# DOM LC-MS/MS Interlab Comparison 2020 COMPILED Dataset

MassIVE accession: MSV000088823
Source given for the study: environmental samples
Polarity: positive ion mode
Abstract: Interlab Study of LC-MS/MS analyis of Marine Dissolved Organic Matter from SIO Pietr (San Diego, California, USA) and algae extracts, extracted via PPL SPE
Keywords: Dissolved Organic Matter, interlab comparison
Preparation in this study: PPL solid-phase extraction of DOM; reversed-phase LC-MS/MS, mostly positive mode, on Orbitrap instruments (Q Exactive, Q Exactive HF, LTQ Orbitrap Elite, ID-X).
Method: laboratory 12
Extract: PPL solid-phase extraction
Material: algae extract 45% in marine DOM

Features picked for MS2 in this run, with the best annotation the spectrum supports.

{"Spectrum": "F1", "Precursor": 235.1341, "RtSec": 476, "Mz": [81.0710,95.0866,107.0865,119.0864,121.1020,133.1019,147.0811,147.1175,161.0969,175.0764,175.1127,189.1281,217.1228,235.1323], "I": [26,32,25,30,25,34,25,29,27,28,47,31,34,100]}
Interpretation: Not annotated.

{"Spectrum": "F2", "Precursor": 201.0921, "ChargeState": "1+", "RtSec": 476, "Mz": [81.0710,95.0865,105.0707,123.0812,131.0863,137.1330,145.1018,155.0859,159.1177,170.0974,171.1051,173.0971,183.0812,201.0918], "I": [28,38,14,19,20,19,23,14,16,18,27,52,32,100], "assignment": ["C6H9+","","C8H9+ (loss of C5H4O2)","","C10H11+ (loss of C3H2O2)","","C11H13+ (loss of C2O2)","C12H11+ (loss of CH2O2)","","","","C12H13O+ (loss of CO)","C13H11O+ (loss of H2O)","C13H13O2+ precursor"]}
Interpretation: Composition C13H13O2+; not identified further.

{"Spectrum": "F3", "Precursor": 554.4082, "ChargeState": "1+", "RtSec": 477, "Mz": [81.0710,83.0868,93.0710,95.0866,107.0865,109.1022,121.1021,156.1025,312.2182,444.3496,462.3597,518.3872,536.3982,554.4088], "I": [12,9,8,21,9,12,9,15,14,8,9,18,21,100], "assignment": ["C6H9+","C6H11+","C7H9+","C7H11+","C8H11+","C8H13+","","C8H14NO2+","C17H30NO4+","C28H46NO3+","C28H48NO4+ (loss of C3H8O3)","C31H52NO5+ (loss of 2 H2O)","C31H54NO6+ (loss of H2O)","C31H56NO7+ precursor"]}
Interpretation: C31H56NO7+; most likely C31H55NO7 as [M+H]+. No structure assigned.

{"Spectrum": "F4", "Precursor": 417.1931, "ChargeState": "1+", "RtSec": 477, "Mz": [59.0504,93.0709,95.0502,95.0866,97.0657,99.0451,107.0867,109.0657,109.1021,119.0865,133.1020,288.2914,399.1795,417.1941], "I": [100,46,38,52,41,40,48,42,48,38,47,40,47,84], "assignment": ["C3H7O+","C7H9+","C6H7O+","C7H11+","C6H9O+","C5H7O2+","C8H11+","C7H9O+","C8H13+","C9H11+","","","","C23H29O7+ precursor"]}
Interpretation: C23H29O7+; most likely C23H28O7 as [M+H]+. No structure assigned.

{"Spectrum": "F5", "Precursor": 277.1449, "ChargeState": "1+", "RtSec": 478, "Mz": [93.0709,95.0865,105.0708,107.0865,119.0863,123.0812,171.1174,175.1124,203.1074,217.0869,217.1230,231.1386,259.1332,277.1457], "I": [26,28,28,34,30,27,34,27,42,27,47,48,51,100], "assignment": ["C7H9+","C7H11+","C8H9+","C8H11+","C9H11+","","C13H15+","C12H15O+","C13H15O2+ (loss of C3H6O2)","C13H13O3+ (loss of C3H8O)","C14H17O2+ (loss of C2H4O2)","C15H19O2+ (loss of CH2O2)","C16H19O3+ (loss of H2O)","C16H21O4+ precursor"]}
Interpretation: Level 3: related to the [M+H]+ ion of parthenolide, C=C1C(=O)OC2C1CCC(C)=CCCC1(C)OC21, with +CO (+27.9949 Da). So [M+H]+ of C16H20O4. The link is tentative.
